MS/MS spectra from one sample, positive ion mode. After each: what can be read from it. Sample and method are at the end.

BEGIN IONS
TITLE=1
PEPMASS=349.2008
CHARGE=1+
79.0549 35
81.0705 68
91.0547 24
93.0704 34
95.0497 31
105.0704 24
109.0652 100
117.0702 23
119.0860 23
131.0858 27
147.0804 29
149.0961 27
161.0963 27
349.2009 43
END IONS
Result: Composition C20H29O5+; not identified further. Confidence 0.99. Observed at 6.6 min.

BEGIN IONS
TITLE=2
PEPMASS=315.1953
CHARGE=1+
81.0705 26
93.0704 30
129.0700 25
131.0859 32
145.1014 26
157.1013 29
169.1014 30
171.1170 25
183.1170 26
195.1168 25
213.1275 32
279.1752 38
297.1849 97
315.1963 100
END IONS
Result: Composition C20H27O3+; not identified further. Confidence 1.00. Observed at 6.7 min.

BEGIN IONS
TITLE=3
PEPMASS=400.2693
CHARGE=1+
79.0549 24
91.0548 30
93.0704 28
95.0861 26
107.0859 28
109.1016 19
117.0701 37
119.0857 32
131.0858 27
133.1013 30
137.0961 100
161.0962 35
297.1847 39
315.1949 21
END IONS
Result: Ion C21H38NO6+, likely [M+NH4]+ of C21H34O6; structure open. Confidence 0.99. Observed at 6.7 min.

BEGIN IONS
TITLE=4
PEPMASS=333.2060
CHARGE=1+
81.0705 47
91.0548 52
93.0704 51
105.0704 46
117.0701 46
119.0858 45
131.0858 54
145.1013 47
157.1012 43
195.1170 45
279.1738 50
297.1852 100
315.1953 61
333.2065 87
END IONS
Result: Composition C20H29O4+; not identified further. Confidence 1.00. Observed at 6.8 min.

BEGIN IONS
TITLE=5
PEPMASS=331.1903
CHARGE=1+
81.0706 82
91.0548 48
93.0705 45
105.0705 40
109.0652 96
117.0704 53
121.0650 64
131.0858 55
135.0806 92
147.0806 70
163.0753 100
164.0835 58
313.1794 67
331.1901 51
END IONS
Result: Fragments: 163.0753 C10H11O2+, 109.0652 C7H9O+. Ion C20H27O4+, likely [M+H]+ of C20H26O4; structure open. Confidence 0.72. Observed at 6.8 min.

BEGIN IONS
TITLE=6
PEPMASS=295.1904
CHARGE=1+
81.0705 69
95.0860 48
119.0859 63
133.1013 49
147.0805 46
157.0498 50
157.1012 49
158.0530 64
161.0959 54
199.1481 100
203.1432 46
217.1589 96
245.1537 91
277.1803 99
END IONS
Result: Composition C17H27O4+; not identified further. Confidence 1.00. Observed at 6.8 min.

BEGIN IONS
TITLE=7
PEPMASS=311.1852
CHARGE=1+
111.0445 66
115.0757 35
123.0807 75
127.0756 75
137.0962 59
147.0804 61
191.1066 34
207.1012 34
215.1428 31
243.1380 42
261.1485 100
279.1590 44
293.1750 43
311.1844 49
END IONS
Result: Peaks explained: 261.1485 C16H21O3+, 123.0807 C8H11O+. Composition C17H27O5+; not identified further. Confidence 0.99. Observed at 6.8 min.

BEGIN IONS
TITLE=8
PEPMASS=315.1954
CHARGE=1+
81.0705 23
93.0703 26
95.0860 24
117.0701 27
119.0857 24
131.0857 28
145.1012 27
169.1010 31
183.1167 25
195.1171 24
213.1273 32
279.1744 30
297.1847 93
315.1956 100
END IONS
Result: Composition C20H27O3+; not identified further. Confidence 1.00. Observed at 6.8 min.

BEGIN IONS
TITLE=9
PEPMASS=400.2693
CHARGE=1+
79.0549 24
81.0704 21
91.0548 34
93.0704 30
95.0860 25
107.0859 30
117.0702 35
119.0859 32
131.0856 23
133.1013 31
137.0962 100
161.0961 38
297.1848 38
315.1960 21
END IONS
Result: Composition C21H38NO6+; not identified further. Confidence 1.00. Observed at 6.9 min.

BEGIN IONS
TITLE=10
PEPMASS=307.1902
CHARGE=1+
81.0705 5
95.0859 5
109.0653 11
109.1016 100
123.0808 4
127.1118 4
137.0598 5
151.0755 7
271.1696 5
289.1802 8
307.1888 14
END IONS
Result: Composition C18H27O4+; not identified further. Confidence 0.99. Observed at 6.9 min.

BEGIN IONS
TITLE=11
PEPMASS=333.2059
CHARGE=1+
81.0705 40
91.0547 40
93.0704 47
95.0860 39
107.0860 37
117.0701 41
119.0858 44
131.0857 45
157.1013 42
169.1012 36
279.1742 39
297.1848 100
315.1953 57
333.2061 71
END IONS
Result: Peaks explained: 315.1953 C20H27O3+, 297.1848 C20H25O2+, 93.0704 C7H9+. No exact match. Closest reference: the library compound, CC12CC(O)C(O)CC1CCC1=C2CC(=O)C2(C)CC(=O)CC12 ([M+H]+ 319.1904), shifted by +14.0157 (+CH2). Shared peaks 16, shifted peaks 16. That gives C20H28O4 ([M+H]+). The scaffold is a hypothesis. Observed at 6.9 min.

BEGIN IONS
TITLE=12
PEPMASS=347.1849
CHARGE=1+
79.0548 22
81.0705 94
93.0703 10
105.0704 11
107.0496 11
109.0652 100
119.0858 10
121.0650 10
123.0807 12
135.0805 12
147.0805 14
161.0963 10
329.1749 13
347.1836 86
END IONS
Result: No confident match or formula. Observed at 6.9 min.

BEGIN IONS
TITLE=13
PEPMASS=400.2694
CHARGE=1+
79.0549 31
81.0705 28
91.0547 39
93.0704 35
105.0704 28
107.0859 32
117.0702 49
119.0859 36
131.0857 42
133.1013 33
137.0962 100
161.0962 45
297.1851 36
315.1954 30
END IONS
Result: Fragment formulas: 297.1851 C20H25O2+, 161.0962 C11H13O+, 137.0962 C9H13O+, 131.0857 C10H11+, 117.0702 C9H9+, 91.0547 C7H7+. Ion C21H38NO6+, likely [M+NH4]+ of C21H34O6; structure open. Confidence 0.99. Observed at 7.0 min.

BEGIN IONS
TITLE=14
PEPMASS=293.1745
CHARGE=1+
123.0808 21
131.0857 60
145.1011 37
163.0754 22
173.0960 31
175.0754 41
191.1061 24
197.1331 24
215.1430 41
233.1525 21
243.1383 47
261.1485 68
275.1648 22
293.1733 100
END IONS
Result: No confident match or formula. Observed at 7.0 min.

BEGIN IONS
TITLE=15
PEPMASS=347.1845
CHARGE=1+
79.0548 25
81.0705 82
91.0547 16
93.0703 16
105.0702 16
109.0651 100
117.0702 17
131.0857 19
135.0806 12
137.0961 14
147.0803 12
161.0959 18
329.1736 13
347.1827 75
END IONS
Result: No confident match or formula. Observed at 7.0 min.

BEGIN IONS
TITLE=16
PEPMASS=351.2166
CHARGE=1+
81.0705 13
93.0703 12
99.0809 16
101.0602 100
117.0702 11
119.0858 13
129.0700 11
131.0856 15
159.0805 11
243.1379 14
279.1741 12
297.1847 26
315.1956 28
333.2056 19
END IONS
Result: Main product ions: 315.1956 C20H27O3+, 297.1847 C20H25O2+, 101.0602 C5H9O2+, 99.0809 C6H11O+. Composition C20H31O5+; not identified further. Confidence 1.00. Observed at 7.1 min.

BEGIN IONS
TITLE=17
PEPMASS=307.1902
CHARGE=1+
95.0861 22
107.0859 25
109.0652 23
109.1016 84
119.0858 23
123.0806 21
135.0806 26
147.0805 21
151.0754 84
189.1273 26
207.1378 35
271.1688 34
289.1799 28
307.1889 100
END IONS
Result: Unknown. Observed at 7.2 min.

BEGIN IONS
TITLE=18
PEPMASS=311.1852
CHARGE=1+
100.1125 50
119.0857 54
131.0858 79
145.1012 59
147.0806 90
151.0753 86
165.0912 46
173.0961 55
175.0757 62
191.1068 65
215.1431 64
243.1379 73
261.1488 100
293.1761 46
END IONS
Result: Main product ions: 261.1488 C16H21O3+, 151.0753 C9H11O2+, 147.0806 C10H11O+, 131.0858 C10H11+. Composition C17H27O5+; not identified further. Confidence 1.00. Observed at 7.2 min.

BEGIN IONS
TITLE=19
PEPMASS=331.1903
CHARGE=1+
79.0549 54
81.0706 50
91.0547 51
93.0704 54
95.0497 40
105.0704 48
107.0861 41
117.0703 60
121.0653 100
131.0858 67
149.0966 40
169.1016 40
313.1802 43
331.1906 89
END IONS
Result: Composition C20H27O4+; not identified further. Confidence 1.00. Observed at 7.2 min.

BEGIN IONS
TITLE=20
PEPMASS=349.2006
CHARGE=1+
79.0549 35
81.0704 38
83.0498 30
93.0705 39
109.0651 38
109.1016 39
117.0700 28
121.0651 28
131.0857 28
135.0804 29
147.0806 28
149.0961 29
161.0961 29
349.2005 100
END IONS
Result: Fragment formulas: 109.1016 C8H13+, 109.0651 C7H9O+, 93.0705 C7H9+, 81.0704 C6H9+. Ion C20H29O5+, likely [M+H]+ of C20H28O5; structure open. Confidence 0.83. Observed at 7.2 min.

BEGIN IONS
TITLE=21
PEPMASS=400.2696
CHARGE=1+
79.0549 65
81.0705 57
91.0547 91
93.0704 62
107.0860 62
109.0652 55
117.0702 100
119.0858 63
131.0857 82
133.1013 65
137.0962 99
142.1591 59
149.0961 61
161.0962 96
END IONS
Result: Assigned ions: 161.0962 C11H13O+, 137.0962 C9H13O+, 117.0702 C9H9+. Composition C21H38NO6+; not identified further. Confidence 1.00. Observed at 7.2 min.

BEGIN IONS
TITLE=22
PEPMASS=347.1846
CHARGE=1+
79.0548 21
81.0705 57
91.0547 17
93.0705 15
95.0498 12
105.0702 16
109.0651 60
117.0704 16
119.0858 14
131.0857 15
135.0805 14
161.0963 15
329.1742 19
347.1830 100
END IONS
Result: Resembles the [M+H]+ spectrum of 4-Androsten-11beta-ol-3,17-dione (CC12CC(O)C3C(CC=C4CC(=O)CCC43C)C1CCC2=O, m/z 303.1955); the precursor differs by +CO2. (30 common, 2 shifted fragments) So [M+H]+ of C20H26O5. The formula is firmer than the structure. Observed at 7.3 min.

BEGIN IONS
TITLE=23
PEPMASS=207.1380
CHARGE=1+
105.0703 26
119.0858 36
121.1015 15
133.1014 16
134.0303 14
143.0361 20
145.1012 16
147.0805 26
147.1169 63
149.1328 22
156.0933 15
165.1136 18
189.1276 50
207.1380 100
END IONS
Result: Composition C13H19O2+; not identified further. Confidence 1.00. Observed at 7.3 min.

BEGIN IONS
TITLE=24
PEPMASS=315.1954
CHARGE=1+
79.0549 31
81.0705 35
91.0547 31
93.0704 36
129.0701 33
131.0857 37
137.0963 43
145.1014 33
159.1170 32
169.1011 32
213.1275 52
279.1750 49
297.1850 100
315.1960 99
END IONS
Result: Fragments: 297.1850 C20H25O2+, 279.1750 C20H23O+, 213.1275 C15H17O+, 137.0963 C9H13O+. Composition C20H27O3+; not identified further. Confidence 1.00. Observed at 7.3 min.

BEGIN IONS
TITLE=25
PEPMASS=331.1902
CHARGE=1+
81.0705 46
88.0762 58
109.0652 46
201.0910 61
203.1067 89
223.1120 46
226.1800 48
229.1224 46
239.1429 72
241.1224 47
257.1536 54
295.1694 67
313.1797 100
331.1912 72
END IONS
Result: Composition C20H27O4+; not identified further. Confidence 1.00. Observed at 7.4 min.

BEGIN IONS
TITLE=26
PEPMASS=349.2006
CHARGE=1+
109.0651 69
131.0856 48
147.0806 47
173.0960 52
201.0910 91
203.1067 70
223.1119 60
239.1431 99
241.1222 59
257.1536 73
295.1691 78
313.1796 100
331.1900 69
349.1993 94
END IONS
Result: Unknown. Observed at 7.4 min.

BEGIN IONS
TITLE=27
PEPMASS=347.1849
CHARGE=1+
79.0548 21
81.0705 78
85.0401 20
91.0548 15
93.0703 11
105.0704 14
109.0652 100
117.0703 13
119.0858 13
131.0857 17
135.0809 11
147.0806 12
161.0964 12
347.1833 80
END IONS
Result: Not annotated. Observed at 7.5 min.

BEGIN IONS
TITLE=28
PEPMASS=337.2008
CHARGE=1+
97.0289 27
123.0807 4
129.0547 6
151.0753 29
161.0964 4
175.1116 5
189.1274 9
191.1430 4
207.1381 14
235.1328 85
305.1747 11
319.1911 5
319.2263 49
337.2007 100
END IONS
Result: Fragment formulas: 235.1328 C14H19O3+, 151.0753 C9H11O2+. Composition C19H29O5+; not identified further. Confidence 0.98. Observed at 7.5 min.

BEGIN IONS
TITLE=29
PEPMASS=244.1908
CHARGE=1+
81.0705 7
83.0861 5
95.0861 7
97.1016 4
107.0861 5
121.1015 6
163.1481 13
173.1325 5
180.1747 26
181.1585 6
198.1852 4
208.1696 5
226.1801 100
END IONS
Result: Ion C13H26NO3+, likely [M+H]+ of C13H25NO3; structure open. Confidence 0.98. Observed at 7.5 min.
Structure candidates for C13H25NO3 [M+H]+, most likely first: 0.21 13-amino-13-oxotridecanoic acid, NC(=O)CCCCCCCCCCCC(=O)O (in silico) | 0.79 not listed

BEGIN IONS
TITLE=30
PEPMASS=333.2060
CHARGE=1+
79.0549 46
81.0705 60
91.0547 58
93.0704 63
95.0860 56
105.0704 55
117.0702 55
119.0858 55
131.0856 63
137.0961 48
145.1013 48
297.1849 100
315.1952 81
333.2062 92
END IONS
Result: Composition C20H29O4+; not identified further. Confidence 1.00. Observed at 7.5 min.

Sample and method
Source: Pseudo-nitzschia australis
Instrument: Q Exactive
Preparation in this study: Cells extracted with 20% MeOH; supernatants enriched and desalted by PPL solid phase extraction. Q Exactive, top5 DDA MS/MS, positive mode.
Study design: Non-targeted metabolomics of cell extracts from several Pseudo-nitzschia diatom species, compared with standards of domoic acid related compounds. The design compares species, with one extract per species.
Sample metadata: method: Q Exactive, positive mode, top5 DDA; extract: 20% methanol; material: cell extract
Dataset: Pseudonitzschia Cell Extracts 191228
